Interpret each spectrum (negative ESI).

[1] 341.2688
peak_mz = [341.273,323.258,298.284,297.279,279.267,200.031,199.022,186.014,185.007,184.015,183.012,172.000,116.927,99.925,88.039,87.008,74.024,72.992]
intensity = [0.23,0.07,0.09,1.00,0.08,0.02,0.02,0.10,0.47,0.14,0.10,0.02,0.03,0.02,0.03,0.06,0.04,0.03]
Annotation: Ion C20H37O4-, likely [M-H]- of C20H38O4; structure open. Confidence 0.97.
Ranked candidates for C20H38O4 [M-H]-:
  MEDICA 16, CC(C)(CCCCCCCCCCC(C)(C)CC(=O)O)CC(=O)O 0.06
  Eicosanedioic acid, O=C(O)CCCCCCCCCCCCCCCCCCC(=O)O 0.04
  2-(4,8,12-trimethyltridecyl)butanedioic acid, CC(C)CCCC(C)CCCC(C)CCCC(CC(=O)O)C(=O)O 0.04
  not listed 0.86
Peak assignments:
  87.008 C3H3O3-
  279.267 C19H35O- (loss of CH2O3)
  297.279 C19H37O2- (loss of CO2)
  323.258 C20H35O3- (loss of H2O)

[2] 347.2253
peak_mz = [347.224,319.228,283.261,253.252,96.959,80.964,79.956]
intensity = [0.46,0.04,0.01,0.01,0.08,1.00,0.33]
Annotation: Ion C18H35O4S-, likely [M-H]- of C18H36O4S; structure open. Likely class: Organic sulfonic acids and derivatives. Confidence 1.00.
Peak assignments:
  80.964 HO3S-
  96.959 HO4S-
  347.224 precursor

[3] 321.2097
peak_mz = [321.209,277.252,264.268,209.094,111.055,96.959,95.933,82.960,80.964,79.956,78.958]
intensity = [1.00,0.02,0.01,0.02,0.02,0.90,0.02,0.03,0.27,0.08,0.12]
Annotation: Ion C16H33O4S-, likely [M-H]- of C16H34O4S; structure open. Confidence 0.98.
Peak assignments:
  80.964 HO3S-
  96.959 HO4S-
  321.209 precursor

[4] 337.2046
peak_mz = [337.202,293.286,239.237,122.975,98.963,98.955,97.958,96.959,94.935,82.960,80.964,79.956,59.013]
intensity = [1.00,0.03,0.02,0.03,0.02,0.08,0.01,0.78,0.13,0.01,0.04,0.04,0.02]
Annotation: Ion C16H33O5S-, likely [M-H]- of C16H34O5S; structure open. Confidence 0.98.
Ranked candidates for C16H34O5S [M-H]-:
  2-tetradecoxyethyl hydrogen sulfate, CCCCCCCCCCCCCCOCCOS(=O)(=O)O 0.43
  not listed 0.57
Peak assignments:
  80.964 HO3S-
  96.959 HO4S-
  337.202 precursor

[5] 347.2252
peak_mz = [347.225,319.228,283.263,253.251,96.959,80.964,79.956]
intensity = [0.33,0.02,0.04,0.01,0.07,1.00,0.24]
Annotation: Ion C18H35O4S-, likely [M-H]- of C18H36O4S; structure open. Confidence 1.00.
Peak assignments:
  80.964 HO3S-
  96.959 HO4S-
  347.225 precursor

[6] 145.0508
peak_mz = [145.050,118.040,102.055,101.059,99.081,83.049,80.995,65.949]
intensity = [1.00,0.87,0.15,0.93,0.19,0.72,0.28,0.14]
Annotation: Ion formula C6H9O4-; adduct and structure open. Confidence 1.00.
Peak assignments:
  83.049 C5H7O- (loss of CH2O3)
  101.059 C5H9O2- (loss of CO2)
  145.050 precursor

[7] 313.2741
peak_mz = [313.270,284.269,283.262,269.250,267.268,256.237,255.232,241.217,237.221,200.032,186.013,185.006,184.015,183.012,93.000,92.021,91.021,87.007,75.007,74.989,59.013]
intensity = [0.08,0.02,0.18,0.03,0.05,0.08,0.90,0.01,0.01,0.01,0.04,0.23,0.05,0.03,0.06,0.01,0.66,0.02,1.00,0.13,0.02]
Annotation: Ion formula C19H37O3-; adduct and structure open. Confidence 0.97.
Peak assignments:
  75.007 C2H3O3-
  255.232 C16H31O2- (loss of C3H6O)
  267.268 C18H35O- (loss of CH2O2)
  283.262 C18H35O2- (loss of CH2O)
  313.270 precursor

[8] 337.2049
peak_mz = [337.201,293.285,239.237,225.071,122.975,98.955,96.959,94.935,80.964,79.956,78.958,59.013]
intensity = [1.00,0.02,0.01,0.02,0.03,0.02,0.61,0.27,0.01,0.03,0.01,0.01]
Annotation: Ion C16H33O5S-, likely [M-H]- of C16H34O5S; structure open. Confidence 0.99.
Ranked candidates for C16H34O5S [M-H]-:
  2-tetradecoxyethyl hydrogen sulfate, CCCCCCCCCCCCCCOCCOS(=O)(=O)O 0.43
  not listed 0.57
Peak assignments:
  96.959 HO4S-
  122.975 C2H3O4S-
  337.201 precursor

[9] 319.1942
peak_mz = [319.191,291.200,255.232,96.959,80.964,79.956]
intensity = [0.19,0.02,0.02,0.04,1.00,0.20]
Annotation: Ion C16H31O4S-, likely [M-H]- of C16H32O4S; structure open. Confidence 1.00.
Ranked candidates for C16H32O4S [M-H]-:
  3-oxohexadecane-1-sulfonic acid, CCCCCCCCCCCCCC(=O)CCS(=O)(=O)O 0.12
  1-oxohexadecane-2-sulfonic acid, CCCCCCCCCCCCCCC(C=O)S(=O)(=O)O 0.05
  1-oxohexadecane-1-sulfonic acid, CCCCCCCCCCCCCCCC(=O)S(=O)(=O)O 0.04
  not listed 0.79
Peak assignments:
  80.964 HO3S-
  319.191 precursor

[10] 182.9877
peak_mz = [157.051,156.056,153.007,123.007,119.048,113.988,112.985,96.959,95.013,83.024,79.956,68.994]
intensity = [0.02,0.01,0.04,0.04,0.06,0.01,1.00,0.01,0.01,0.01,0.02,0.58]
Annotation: Ion formula C3HF6O2-; adduct and structure open. Likely class: Organooxygen compounds. Confidence 0.99.
Peak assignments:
  68.994 CF3- (loss of C2HF3O2)
  112.985 C2F3O2- (loss of CHF3)

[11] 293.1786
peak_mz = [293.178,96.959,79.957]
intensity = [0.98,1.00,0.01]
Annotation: Ion C14H29O4S-, likely [M-H]- of C14H30O4S; structure open. Confidence 0.98.
Ranked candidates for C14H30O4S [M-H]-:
  Myristyl sulfate, CCCCCCCCCCCCCCOS(=O)(=O)O 0.30
  sodium-tetradecyl-sulfate, CCCCC(CC)CCC(CC(C)C)OS(=O)(=O)O 0.14
  not listed 0.56
Peak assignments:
  96.959 HO4S- (loss of C14H28)
  293.178 precursor

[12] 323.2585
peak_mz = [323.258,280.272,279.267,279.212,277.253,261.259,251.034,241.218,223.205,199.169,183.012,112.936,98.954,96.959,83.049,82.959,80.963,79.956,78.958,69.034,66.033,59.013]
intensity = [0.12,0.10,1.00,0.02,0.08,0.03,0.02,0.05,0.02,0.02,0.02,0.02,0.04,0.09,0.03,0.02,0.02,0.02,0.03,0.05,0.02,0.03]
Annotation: Ion formula C20H35O3-; adduct and structure open. Confidence 1.00.
Peak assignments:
  69.034 C4H5O-
  279.267 C19H35O- (loss of CO2)
  323.258 precursor

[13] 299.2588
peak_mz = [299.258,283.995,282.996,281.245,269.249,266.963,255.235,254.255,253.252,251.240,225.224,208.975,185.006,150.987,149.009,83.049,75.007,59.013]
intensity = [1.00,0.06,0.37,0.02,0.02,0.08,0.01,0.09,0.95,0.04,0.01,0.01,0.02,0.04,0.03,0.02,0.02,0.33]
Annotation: Ion formula C18H35O3-; adduct and structure open. Likely class: Fatty Acyls. Confidence 1.00.
Peak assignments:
  59.013 C2H3O2-
  253.252 C17H33O- (loss of CH2O2)
  299.258 precursor

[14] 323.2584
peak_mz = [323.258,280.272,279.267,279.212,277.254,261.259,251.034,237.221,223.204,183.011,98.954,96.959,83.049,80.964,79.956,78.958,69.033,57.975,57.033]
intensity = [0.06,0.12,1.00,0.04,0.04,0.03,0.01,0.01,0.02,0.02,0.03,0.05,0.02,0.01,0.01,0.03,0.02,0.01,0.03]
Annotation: Ion formula C20H35O3-; adduct and structure open. Confidence 1.00.
Peak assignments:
  279.267 C19H35O- (loss of CO2)
  323.258 precursor

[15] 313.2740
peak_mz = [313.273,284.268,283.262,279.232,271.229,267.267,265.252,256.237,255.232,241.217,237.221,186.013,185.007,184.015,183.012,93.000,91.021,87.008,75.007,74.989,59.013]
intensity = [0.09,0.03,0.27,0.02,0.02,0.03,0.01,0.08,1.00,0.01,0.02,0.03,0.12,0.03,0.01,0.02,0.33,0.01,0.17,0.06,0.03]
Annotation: Ion formula C19H37O3-; adduct and structure open. Confidence 0.97.
Peak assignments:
  75.007 C2H3O3-
  255.232 C16H31O2- (loss of C3H6O)
  283.262 C18H35O2- (loss of CH2O)
  313.273 precursor

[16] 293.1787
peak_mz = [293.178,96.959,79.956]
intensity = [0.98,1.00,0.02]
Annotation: Ion C14H29O4S-, likely [M-H]- of C14H30O4S; structure open. Confidence 0.98.
Ranked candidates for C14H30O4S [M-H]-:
  Myristyl sulfate, CCCCCCCCCCCCCCOS(=O)(=O)O 0.30
  sodium-tetradecyl-sulfate, CCCCC(CC)CCC(CC(C)C)OS(=O)(=O)O 0.14
  not listed 0.56
Peak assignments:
  96.959 HO4S- (loss of C14H28)
  293.178 precursor

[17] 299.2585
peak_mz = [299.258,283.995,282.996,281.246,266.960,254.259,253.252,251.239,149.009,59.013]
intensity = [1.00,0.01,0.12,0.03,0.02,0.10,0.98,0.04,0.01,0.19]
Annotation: Ion formula C18H35O3-; adduct and structure open. Likely class: Fatty Acyls. Confidence 1.00.
Peak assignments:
  59.013 C2H3O2-
  253.252 C17H33O- (loss of CH2O2)
  299.258 precursor

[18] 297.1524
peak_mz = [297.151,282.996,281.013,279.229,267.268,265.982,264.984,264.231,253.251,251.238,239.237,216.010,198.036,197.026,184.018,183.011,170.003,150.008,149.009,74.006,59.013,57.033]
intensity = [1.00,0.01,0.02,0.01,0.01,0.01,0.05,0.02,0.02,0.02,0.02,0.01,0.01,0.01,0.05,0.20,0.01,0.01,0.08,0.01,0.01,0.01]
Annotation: Ion C16H25O3S-, likely [M-H]- of C16H26O3S; structure open. Confidence 0.94.
Ranked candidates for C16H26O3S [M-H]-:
  4-decan-3-ylbenzenesulfonic acid, CCCCCCCC(CC)c1ccc(S(=O)(=O)O)cc1 0.07
  4-decan-2-ylbenzenesulfonic acid, CCCCCCCCC(C)c1ccc(S(=O)(=O)O)cc1 0.03
  not listed 0.90
Peak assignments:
  183.011 C8H7O3S- (loss of C8H18)
  184.018 C8H8O3S-•
  197.026 C9H9O3S- (loss of C7H16)
  297.151 precursor

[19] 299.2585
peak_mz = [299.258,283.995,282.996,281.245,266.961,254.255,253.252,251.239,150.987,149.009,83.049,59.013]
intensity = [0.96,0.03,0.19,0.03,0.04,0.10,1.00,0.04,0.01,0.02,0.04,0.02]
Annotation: Ion formula C18H35O3-; adduct and structure open. Likely class: Fatty Acyls. Confidence 1.00.
Peak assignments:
  253.252 C17H33O- (loss of CH2O2)
  299.258 precursor

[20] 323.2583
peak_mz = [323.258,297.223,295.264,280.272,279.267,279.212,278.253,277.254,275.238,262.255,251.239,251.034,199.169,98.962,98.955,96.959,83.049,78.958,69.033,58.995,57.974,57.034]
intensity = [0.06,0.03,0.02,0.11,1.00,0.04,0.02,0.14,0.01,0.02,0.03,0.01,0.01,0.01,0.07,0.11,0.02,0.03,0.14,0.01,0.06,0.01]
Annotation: Ion formula C20H35O3-; adduct and structure open. Confidence 1.00.
Peak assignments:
  69.033 C4H5O-
  279.267 C19H35O- (loss of CO2)
  323.258 precursor

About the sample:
Organism listed for the study: Rattus norvegicus
Acquired on: Thermo Q Exactive HF-X Orbitrap
Preparation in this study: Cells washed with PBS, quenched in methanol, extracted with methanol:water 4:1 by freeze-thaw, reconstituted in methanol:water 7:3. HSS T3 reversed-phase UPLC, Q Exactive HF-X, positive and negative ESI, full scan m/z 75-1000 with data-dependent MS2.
Run details: method: negative ion mode, reversed phase HSS T3; chromatography: Reversed phase; ACQUITY UPLC HSS T3 (100 x 2.1mm,1.8um); material: Rat H9C2 cell line
Study: The metabolic effects of succinylation and desuccinylation of HADHB at lysine 292
